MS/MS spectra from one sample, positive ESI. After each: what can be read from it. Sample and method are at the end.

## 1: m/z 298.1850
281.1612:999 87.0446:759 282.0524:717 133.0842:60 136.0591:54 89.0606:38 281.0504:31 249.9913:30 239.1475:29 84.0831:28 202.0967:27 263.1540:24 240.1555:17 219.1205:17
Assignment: Likely formula C12H24O7 ([M+NH4]+, ion C12H28NO7+). RT 12.0 min.
Possible structures for C12H24O7 [M+NH4]+ (probability): CC(=O)OCCOCCOCCOCCOCCO (in silico) (0.14); O=CCOCCOCCOCCOCCOCCO (0.10); not listed (0.76)
Assigned peaks: 281.1612 C12H25O7+ loss of NH3; 87.0446 C4H7O2+

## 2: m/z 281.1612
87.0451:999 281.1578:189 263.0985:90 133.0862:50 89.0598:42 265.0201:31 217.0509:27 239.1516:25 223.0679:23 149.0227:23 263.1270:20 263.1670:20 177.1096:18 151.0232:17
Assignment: Likely formula C12H24O7 ([M+H]+, ion C12H25O7+). RT 12.0 min.
Possible structures for C12H24O7 [M+H]+ (probability): CC(=O)OCCOCCOCCOCCOCCO (in silico) (0.20); not listed (0.80)
Assigned peaks: 281.1578 C12H25O7+ (precursor); 133.0862 C6H13O3+; 89.0598 C4H9O2+; 87.0451 C4H7O2+

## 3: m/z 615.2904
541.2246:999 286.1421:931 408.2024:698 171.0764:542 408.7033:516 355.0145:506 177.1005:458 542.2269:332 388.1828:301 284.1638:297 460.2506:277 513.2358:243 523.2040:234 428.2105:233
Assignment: No annotation. RT 12.1 min.

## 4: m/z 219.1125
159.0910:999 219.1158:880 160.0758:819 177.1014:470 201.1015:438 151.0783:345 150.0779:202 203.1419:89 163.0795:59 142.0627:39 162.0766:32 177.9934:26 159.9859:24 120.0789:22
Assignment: Level 4: C12H14N2O2 | [M+H]+. RT 12.2 min.
Assigned peaks: 201.1015 C12H13N2O+ loss of H2O; 177.1014 C10H13N2O+ loss of C2H2O; 160.0758 C10H10NO+ loss of C2H5NO; 159.0910 C10H11N2+ loss of C2H4O2

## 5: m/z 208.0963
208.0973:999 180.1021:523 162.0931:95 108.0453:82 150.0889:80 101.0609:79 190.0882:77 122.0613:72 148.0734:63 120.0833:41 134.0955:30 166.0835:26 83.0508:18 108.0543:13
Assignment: Ion formula C11H14NO3+; adduct and structure open. RT 12.4 min.
Assigned peaks: 208.0973 C11H14NO3+ (precursor); 190.0882 C11H12NO2+ loss of H2O; 180.1021 C10H14NO2+ loss of CO; 162.0931 C10H12NO+ loss of CH2O2; 134.0955 C9H12N+ loss of C2H2O3; 122.0613 C7H8NO+ loss of C4H6O2; 108.0453 C6H6NO+; 101.0609 C5H9O2+

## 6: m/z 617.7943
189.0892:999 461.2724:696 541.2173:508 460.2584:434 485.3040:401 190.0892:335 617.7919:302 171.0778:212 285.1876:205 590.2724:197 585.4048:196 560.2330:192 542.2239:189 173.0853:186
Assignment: No confident match or formula. RT 12.6 min.

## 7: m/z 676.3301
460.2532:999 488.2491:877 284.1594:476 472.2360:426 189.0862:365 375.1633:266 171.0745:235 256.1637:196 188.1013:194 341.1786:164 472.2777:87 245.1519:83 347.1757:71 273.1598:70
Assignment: Likely formula C31H45N7O10 ([M+H]+, ion C31H46N7O10+). RT 12.6 min.
Assigned peaks: 273.1598 C16H21N2O2+; 189.0862 C7H13N2O4+

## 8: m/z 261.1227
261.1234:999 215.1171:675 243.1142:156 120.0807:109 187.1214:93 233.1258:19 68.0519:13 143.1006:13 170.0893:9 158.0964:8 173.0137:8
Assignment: Likely formula C14H16N2O3 ([M+H]+, ion C14H17N2O3+). RT 12.6 min.
Possible structures for C14H16N2O3 [M+H]+ (probability): O=C(NC(Cc1ccccc1)C(=O)O)C1=NCCC1 (in silico) (0.07); C#CCNCC(=O)NC(Cc1ccccc1)C(=O)O (0.07); not listed (0.86)
Assigned peaks: 261.1234 C14H17N2O3+ (precursor); 243.1142 C14H15N2O2+ loss of H2O; 215.1171 C13H15N2O+ loss of CH2O2; 120.0807 C8H10N+

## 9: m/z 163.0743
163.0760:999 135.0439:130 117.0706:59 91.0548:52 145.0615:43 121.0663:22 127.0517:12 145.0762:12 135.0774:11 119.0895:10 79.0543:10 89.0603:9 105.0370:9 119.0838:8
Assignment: Ion formula C10H11O2+; adduct and structure open. RT 12.7 min.
Assigned peaks: 163.0760 C10H11O2+ (precursor); 135.0439 C8H7O2+ loss of C2H4; 121.0663 C8H9O+ loss of C2H2O; 117.0706 C9H9+ loss of CH2O2; 91.0548 C7H7+ loss of C3H4O2; 79.0543 C6H7+ loss of C4H4O2

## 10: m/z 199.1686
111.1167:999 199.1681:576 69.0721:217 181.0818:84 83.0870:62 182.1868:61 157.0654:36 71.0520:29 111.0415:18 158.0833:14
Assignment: Ion formula C12H23O2+; adduct and structure open. RT 12.7 min.
Assigned peaks: 199.1681 C12H23O2+ (precursor); 111.1167 C8H15+ loss of C4H8O2; 83.0870 C6H11+

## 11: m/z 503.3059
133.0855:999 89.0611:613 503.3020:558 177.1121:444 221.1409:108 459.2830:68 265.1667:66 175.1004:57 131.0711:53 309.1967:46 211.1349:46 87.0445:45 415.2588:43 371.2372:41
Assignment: Level 3: C22H46O12 | [M+H]+ | undecaethylene glycol or isomer | OCCOCCOCCOCCOCCOCCOCCOCCOCCOCCOCCO. RT 12.8 min.
Assigned peaks: 503.3020 C22H47O12+ (precursor); 459.2830 C20H43O11+ loss of C2H4O; 265.1667 C12H25O6+; 221.1409 C10H21O5+; 177.1121 C8H17O4+; 133.0855 C6H13O3+; 131.0711 C6H11O3+; 89.0611 C4H9O2+; 87.0445 C4H7O2+

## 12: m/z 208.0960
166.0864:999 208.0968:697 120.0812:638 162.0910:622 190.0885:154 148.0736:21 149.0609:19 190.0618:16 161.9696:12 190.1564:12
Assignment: [M+H]+, C11H13NO3, CC(=O)NC(Cc1ccccc1)C(=O)O, N-acetylphenylalanine [level 2]. RT 12.8 min.
Assigned peaks: 208.0968 C11H14NO3+ (precursor); 166.0864 C9H12NO2+ loss of C2H2O; 162.0910 C10H12NO+ loss of CH2O2; 149.0609 C9H9O2+ from *C(Cc1ccccc1)C(=O)O; 120.0812 C8H10N+ phenylalanine immonium

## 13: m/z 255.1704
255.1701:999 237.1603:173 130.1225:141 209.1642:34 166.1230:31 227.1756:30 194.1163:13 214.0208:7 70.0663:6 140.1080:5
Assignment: Likely formula C13H22N2O3 ([M+H]+, ion C13H23N2O3+). Class: Carboxylic acids and derivatives. RT 12.9 min.
Assigned peaks: 255.1701 C13H23N2O3+ (precursor); 237.1603 C13H21N2O2+ loss of H2O; 227.1756 C12H23N2O2+ loss of CO; 209.1642 C12H21N2O+ loss of CH2O2; 194.1163 C11H16NO2+ loss of C2H7NO; 166.1230 C10H16NO+ loss of C3H7NO2; 130.1225 C7H16NO+

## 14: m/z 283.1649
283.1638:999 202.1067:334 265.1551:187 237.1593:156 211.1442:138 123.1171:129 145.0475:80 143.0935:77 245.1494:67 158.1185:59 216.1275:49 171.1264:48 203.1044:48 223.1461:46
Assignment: Best ion formula, uncertain: C14H23N2O4+. RT 12.9 min.
Assigned peaks: 283.1638 C14H23N2O4+ (precursor); 265.1551 C14H21N2O3+ loss of H2O; 245.1494 C11H21N2O4+ loss of C3H2; 237.1593 C13H21N2O2+ loss of CH2O2; 223.1461 C12H19N2O2+ loss of C2H4O2; 211.1442 C11H19N2O2+ loss of C3H4O2; 203.1044 C8H15N2O4+ loss of C6H8; 202.1067 C9H16NO4+ loss of C5H7N; 158.1185 C8H16NO2+; 123.1171 C9H15+

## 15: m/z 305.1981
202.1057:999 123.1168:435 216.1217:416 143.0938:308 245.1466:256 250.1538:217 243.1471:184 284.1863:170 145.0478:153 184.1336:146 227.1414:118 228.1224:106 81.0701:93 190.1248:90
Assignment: Unknown. RT 12.9 min.

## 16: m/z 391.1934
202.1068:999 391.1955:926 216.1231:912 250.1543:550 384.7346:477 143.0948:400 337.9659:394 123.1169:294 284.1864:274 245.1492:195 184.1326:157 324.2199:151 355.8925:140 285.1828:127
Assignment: No confident match or formula. RT 12.9 min.

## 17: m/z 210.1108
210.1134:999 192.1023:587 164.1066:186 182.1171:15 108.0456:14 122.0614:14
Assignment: Likely formula C11H15NO3 ([M+H]+, ion C11H16NO3+). RT 13.0 min.
Assigned peaks: 210.1134 C11H16NO3+ (precursor); 192.1023 C11H14NO2+ loss of H2O; 164.1066 C10H14NO+ loss of CH2O2

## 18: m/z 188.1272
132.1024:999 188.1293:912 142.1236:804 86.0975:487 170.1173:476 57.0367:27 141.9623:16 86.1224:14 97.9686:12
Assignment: Likely formula C9H17NO3 ([M+H]+, ion C9H18NO3+). RT 13.0 min.
Assigned peaks: 188.1293 C9H18NO3+ (precursor); 170.1173 C9H16NO2+ loss of H2O; 142.1236 C8H16NO+ loss of CH2O2; 132.1024 C6H14NO2+ loss of C3H4O; 86.0975 C5H12N+

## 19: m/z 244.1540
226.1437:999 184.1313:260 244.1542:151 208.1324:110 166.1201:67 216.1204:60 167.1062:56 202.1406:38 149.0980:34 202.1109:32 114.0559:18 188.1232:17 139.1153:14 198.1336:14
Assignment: Ion formula C12H22NO4+; adduct and structure open. RT 13.0 min.
Assigned peaks: 244.1542 C12H22NO4+ (precursor); 226.1437 C12H20NO3+ loss of H2O; 208.1324 C12H18NO2+ loss of 2 H2O; 167.1062 C10H15O2+ loss of C2H7NO2

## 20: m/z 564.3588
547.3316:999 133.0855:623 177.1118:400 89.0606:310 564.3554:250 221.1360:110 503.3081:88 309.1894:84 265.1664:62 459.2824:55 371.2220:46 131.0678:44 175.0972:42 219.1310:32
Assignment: Formula C24H50O13, ion [M+NH4]+. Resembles dodecaethylene glycol (OCCOCCOCCOCCOCCOCCOCCOCCOCCOCCOCCOCCO) but not peak for peak; possibly an isomer. RT 13.0 min.
Assigned peaks: 564.3554 C24H54NO13+ (precursor); 547.3316 C24H51O13+ loss of NH3; 309.1894 C14H29O7+; 265.1664 C12H25O6+; 177.1118 C8H17O4+; 175.0972 C8H15O4+; 133.0855 C6H13O3+; 89.0606 C4H9O2+

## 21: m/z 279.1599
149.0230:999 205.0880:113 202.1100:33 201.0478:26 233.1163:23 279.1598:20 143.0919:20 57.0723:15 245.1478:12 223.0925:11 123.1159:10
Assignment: Likely formula C16H22O4 ([M+H]+, ion C16H23O4+). RT 13.1 min.
Assigned peaks: 279.1598 C16H23O4+ (precursor); 205.0880 C12H13O3+ loss of C4H10O; 149.0230 C8H5O3+

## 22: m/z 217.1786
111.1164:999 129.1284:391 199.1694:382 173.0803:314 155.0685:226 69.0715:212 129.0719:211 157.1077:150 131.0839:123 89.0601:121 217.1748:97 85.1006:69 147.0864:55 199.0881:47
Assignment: Likely formula C12H24O3 ([M+H]+, ion C12H25O3+). RT 13.1 min.
Possible structures for C12H24O3 [M+H]+ (probability): CC(C)C(=O)OCC(C)(C)C(O)C(C)C (0.20); 3-hydroxy-2,4,4-trimethylpentyl 2-methylpropanoate, CC(C)C(=O)OCC(C)C(O)C(C)(C)C (0.03); Propanoic acid, 2-methyl-, 2-ethyl-3-hydroxyhexyl ester, CCCC(O)C(CC)COC(=O)C(C)C (0.03); not listed (0.74)
Assigned peaks: 199.1694 C12H23O2+ loss of H2O; 129.1284 C8H17O+ loss of C4H8O2; 111.1164 C8H15+; 85.1006 C6H13+; 69.0715 C5H9+

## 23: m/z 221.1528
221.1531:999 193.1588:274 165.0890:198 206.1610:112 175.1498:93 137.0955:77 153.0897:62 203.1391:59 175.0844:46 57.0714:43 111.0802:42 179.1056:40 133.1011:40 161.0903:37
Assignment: Likely formula C14H20O2 ([M+H]+, ion C14H21O2+). RT 13.1 min.
Possible structures for C14H20O2 [M+H]+ (probability): 2,6-Di-tert-butyl-1,4-benzoquinone, CC(C)(C)C1=CC(=O)C=C(C(C)(C)C)C1=O (0.16); 3,5-Di-tert-butyl-o-benzoquinone, CC(C)(C)C1=CC(=O)C(=O)C(C(C)(C)C)=C1 (0.11); CC(C)(C)C1=CC(=O)C(C(C)(C)C)=CC1=O (0.05); not listed (0.68)
Assigned peaks: 221.1531 C14H21O2+ (precursor); 193.1588 C13H21O+ loss of CO; 179.1056 C11H15O2+ loss of C3H6; 175.1498 C13H19+ loss of CH2O2; 153.0897 C9H13O2+ loss of C5H8; 137.0955 C9H13O+ loss of C5H8O; 133.1011 C10H13+ loss of C4H8O2; 111.0802 C7H11O+; 57.0714 C4H9+

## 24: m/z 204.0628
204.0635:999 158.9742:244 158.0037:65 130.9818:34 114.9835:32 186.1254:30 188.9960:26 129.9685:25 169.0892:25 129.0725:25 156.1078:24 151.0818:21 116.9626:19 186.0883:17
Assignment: Unknown. RT 13.2 min.

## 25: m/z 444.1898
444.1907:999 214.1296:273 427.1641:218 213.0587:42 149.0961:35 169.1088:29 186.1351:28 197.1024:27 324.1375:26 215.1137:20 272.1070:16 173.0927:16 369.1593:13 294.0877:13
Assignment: Likely formula C18H29N5O6S ([M+H]+, ion C18H30N5O6S+). RT 13.3 min.
Assigned peaks: 444.1907 C18H30N5O6S+ (precursor); 427.1641 C18H27N4O6S+ loss of NH3; 369.1593 C16H25N4O4S+ loss of C2H5NO2; 324.1375 C15H22N3O3S+; 294.0877 C8H16N5O5S+; 272.1070 C11H18N3O3S+; 215.1137 C8H15N4O3+; 214.1296 C8H16N5O2+; 213.0587 C10H13O3S+; 186.1351 C7H16N5O+; 173.0927 C7H13N2O3+; 169.1088 C7H13N4O+; 149.0961 C10H13O+

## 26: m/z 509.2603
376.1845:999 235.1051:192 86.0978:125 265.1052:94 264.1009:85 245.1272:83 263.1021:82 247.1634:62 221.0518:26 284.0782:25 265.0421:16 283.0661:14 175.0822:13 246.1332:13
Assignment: Likely formula C24H36N4O8 ([M+H]+, ion C24H37N4O8+). RT 13.4 min.
Assigned peaks: 263.1021 C13H15N2O4+; 247.1634 C11H23N2O4+; 235.1051 C7H15N4O5+; 86.0978 C5H12N+

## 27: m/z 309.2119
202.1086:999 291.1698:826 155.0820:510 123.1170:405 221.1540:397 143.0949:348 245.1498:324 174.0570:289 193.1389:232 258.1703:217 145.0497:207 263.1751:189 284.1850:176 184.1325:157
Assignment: Unassigned. RT 13.5 min.

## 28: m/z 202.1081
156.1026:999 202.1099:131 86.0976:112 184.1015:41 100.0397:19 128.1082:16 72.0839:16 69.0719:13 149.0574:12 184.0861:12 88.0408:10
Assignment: Ion formula C9H16NO4+; adduct and structure open. RT 13.6 min.
Assigned peaks: 202.1099 C9H16NO4+ (precursor); 156.1026 C8H14NO2+ loss of CH2O2; 86.0976 C5H12N+

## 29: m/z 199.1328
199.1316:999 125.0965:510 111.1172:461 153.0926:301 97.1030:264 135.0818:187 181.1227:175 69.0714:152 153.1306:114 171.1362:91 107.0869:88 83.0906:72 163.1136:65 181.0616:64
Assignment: Ion formula C11H19O3+; adduct and structure open. RT 13.7 min.
Assigned peaks: 199.1316 C11H19O3+ (precursor); 181.1227 C11H17O2+ loss of H2O; 163.1136 C11H15O+ loss of 2 H2O; 153.0926 C9H13O2+ loss of C2H6O; 135.0818 C9H11O+ loss of C2H8O2; 125.0965 C8H13O+ loss of C3H6O2; 111.1172 C8H15+ loss of C3H4O3; 107.0869 C8H11+ loss of C3H8O3; 69.0714 C5H9+

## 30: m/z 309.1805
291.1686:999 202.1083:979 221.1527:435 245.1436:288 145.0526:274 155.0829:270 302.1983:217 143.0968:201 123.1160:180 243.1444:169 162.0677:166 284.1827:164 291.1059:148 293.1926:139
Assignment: Best ion formula, uncertain: C16H25N2O4+. RT 13.7 min.
Assigned peaks: 291.1686 C16H23N2O3+ loss of H2O; 221.1527 C14H21O2+ loss of C2H4N2O2; 202.1083 C9H16NO4+; 155.0829 C7H11N2O2+; 123.1160 C9H15+

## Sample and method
Sample origin: Aspergillus sydowii
Acquired on: TripleTOF 5600
Preparation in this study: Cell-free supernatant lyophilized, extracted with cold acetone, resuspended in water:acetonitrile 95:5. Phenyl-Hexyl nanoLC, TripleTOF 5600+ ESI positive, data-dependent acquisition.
Study design: Aspergillus sydowii was grown at optimal (1 M) and saturated (5.13 M) NaCl to study the metabolome under hypersaline stress. Culture supernatants were compared with their matching salt media controls without the fungus.
Strain: EXF-12860
Treatment: 1 M NaCl (optimal)
Material: culture supernatant
Time: 4 days
Method: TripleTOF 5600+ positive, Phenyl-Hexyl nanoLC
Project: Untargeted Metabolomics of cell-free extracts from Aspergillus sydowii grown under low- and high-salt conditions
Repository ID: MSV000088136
